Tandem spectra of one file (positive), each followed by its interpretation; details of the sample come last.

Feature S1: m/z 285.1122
285.1121:100% precursor|267.2108:2%|267.1736:1%|225.1649:1%|201.1267:1%|199.0597:2%|181.0495:53% C9H9O4+ loss of C8H8|179.0702:2% C10H11O3+ loss of C7H6O|173.0596:3% C11H9O2+ loss of C6H8O2|169.1015:1% C13H13+ loss of C4H4O4|145.1004:2% C11H13+ loss of C6H4O4|131.0854:1% C10H11+ loss of C7H6O4|131.0491:42% C9H7O+ loss of C8H10O3|129.0695:2%|119.0858:1% C9H11+ loss of C8H6O4|103.0542:5% C8H7+ loss of C9H10O4|95.0857:1% C7H11+ loss of C10H6O4|91.0543:2% C7H7+ loss of C10H10O4.
Result: Level 3: related to the [M+H]+ ion of 5-hydroxy-7-methoxy-2-phenyl-2,3-dihydrochromen-4-one, COc1cc(O)c2c(c1)OC(c1ccccc1)CC2=O, with +CH2 (+14.0157 Da). Formula C17H16O4, [M+H]+. Probably one more CH2 (methylated form or homolog); the site is not known. The scaffold is a hypothesis. tR 6.5 min.

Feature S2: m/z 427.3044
409.2942:16% C24H41O5+ loss of H2O|263.2371:21% C18H31O+ loss of C6H12O5|147.0652:16% C6H11O4+|129.0546:100% C6H9O3+|123.1167:17% C9H15+|121.1012:19%|111.0441:30% C6H7O2+|109.1012:32% C8H13+|99.0440:35% C5H7O2+|95.0855:57% C7H11+|85.0285:20% C4H5O2+|83.0857:19% C6H11+|83.0493:45% C5H7O+|81.0700:55% C6H9+|81.0336:16% C5H5O+|69.0702:24% C5H9+|69.0338:92% C4H5O+|67.0546:37% C5H7+.
Result: Ion formula C24H43O6+; adduct and structure open. Class: Fatty Acyls. tR 6.6 min.
Candidates, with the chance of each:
  CCCCCC=CCC=CCCCCCCCC(=O)OC(CO)C1OCC(O)C1O as [M+H]+ (0.09)
  CCCCCCC(O)CC=CCCCCCCCC(=O)OC(CO)C1OCC(O)C1O as [M+H-H2O]+ (0.04)
  not listed (0.87)

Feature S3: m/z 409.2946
409.2928:18% precursor|129.0546:100% C6H9O3+|123.1167:3%|111.0441:21% C6H7O2+|109.1013:5% C8H13+|99.0440:21% C5H7O2+|95.0855:8% C7H11+|85.0287:3%|83.0856:3%|83.0493:42% C5H7O+|81.0701:10% C6H9+|81.0337:5% C5H5O+|71.0493:4% C4H7O+|69.0702:5% C5H9+|69.0338:63% C4H5O+|67.0546:5% C5H7+|61.0289:7% C2H5O2+|55.0548:5% C4H7+.
Result: Ion formula C24H41O5+; adduct and structure open. Another ion of the same compound would help confirm this. tR 6.6 min.

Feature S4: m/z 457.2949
457.2906:46% precursor|425.2685:100% C27H37O4+ loss of CH4O|327.1966:34%|227.1064:24% C15H15O2+|191.1060:46% C12H15O2+|149.0595:36% C9H9O2+|137.0595:95% C8H9O2+|133.1008:15% C10H13+|121.1010:25%|119.0854:14% C9H11+|109.1011:14% C8H13+|107.0856:20% C8H11+|99.0804:15% C6H11O+|95.0855:19% C7H11+|83.0492:21% C5H7O+|71.0857:16% C5H11+|69.0702:20% C5H9+|55.0547:14% C4H7+.
Result: Ion formula probably C28H41O5+. tR 6.8 min.

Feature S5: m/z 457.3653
457.3712:36% precursor|283.2421:87% C21H31+ loss of C9H18O3|231.1742:34% C16H23O+|207.1747:28% C14H23O+|191.1803:25% C14H23+|189.1637:58% C14H21+|187.1479:30% C14H19+|161.1323:27% C12H17+|159.1170:32% C12H15+|147.1167:38% C11H15+|135.1166:40% C10H15+|133.1012:32% C10H13+|121.1011:100%|109.1011:34% C8H13+|107.0855:29% C8H11+|95.0855:54% C7H11+|93.0700:28% C7H9+|81.0700:39% C6H9+.
Result: Ion formula C30H49O3+; adduct and structure open. tR 6.9 min.

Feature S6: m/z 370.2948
370.2949:63% precursor|310.2735:41% C19H36NO2+ loss of C2H4O2|279.2321:13% C18H31O2+ loss of C3H9NO2|261.2202:20%|233.2264:22% C17H29+ loss of C4H11NO4|184.1696:26% C11H22NO+ loss of C10H18O3|142.1589:100% C9H20N+|135.1166:15% C10H15+|128.1432:24% C8H18N+|121.1012:18%|121.0645:12% C8H9O+|109.1012:15% C8H13+|107.0854:15% C8H11+|95.0855:23% C7H11+|93.0697:10% C7H9+|83.0856:13% C6H11+|81.0700:20% C6H9+|69.0702:15% C5H9+.
Result: Ion formula C21H40NO4+; adduct and structure open. tR 7.0 min.

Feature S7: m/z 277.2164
277.2155:100% precursor|259.2047:14% C18H27O+ loss of H2O|161.1330:15% C12H17+ loss of C6H12O2|149.1322:20% C11H17+ loss of C7H12O2|147.1163:14% C11H15+ loss of C7H14O2|135.1167:38% C10H15+ loss of C8H14O2|133.1012:20% C10H13+ loss of C8H16O2|121.1011:51%|119.0854:11% C9H11+ loss of C9H18O2|109.1011:21% C8H13+ loss of C10H16O2|107.0855:34% C8H11+ loss of C10H18O2|95.0855:25% C7H11+ loss of C11H18O2|93.0699:51% C7H9+ loss of C11H20O2|83.0857:11% C6H11+ loss of C12H18O2|81.0700:32% C6H9+ loss of C12H20O2|79.0544:29% C6H7+ loss of C12H22O2|69.0702:20% C5H9+|67.0546:18% C5H7+.
Result: Lipid FA 18:3;O (C18H30O3, [M+H-H2O]+), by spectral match. The places of the oxygens and of any double bond are not determined. Compound class: fatty acid. tR 7.1 min.

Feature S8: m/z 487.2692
487.2651:27% precursor|469.2586:100% C28H37O6+ loss of H2O|451.2475:58% C28H35O5+ loss of 2 H2O|371.1845:12% C22H27O5+ loss of C6H12O2|353.1761:19%|305.1391:23% C17H21O5+ loss of C11H18O2|303.1224:9% C17H19O5+ loss of C11H20O2|287.1279:51% C17H19O4+|285.1125:10% C17H17O4+|269.1157:7%|219.1015:49% C13H15O3+|217.0856:10% C13H13O3+|181.0495:45% C9H9O4+|163.0389:30% C9H7O3+|151.0391:6% C8H7O3+|145.1007:9% C11H13+|119.0860:7% C9H11+|86.0602:8%.
Result: Ion formula C28H39O7+; adduct and structure open. tR 7.1 min.

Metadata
Source given for the study: environmental samples
Mass spectrometer: Q Exactive
Preparation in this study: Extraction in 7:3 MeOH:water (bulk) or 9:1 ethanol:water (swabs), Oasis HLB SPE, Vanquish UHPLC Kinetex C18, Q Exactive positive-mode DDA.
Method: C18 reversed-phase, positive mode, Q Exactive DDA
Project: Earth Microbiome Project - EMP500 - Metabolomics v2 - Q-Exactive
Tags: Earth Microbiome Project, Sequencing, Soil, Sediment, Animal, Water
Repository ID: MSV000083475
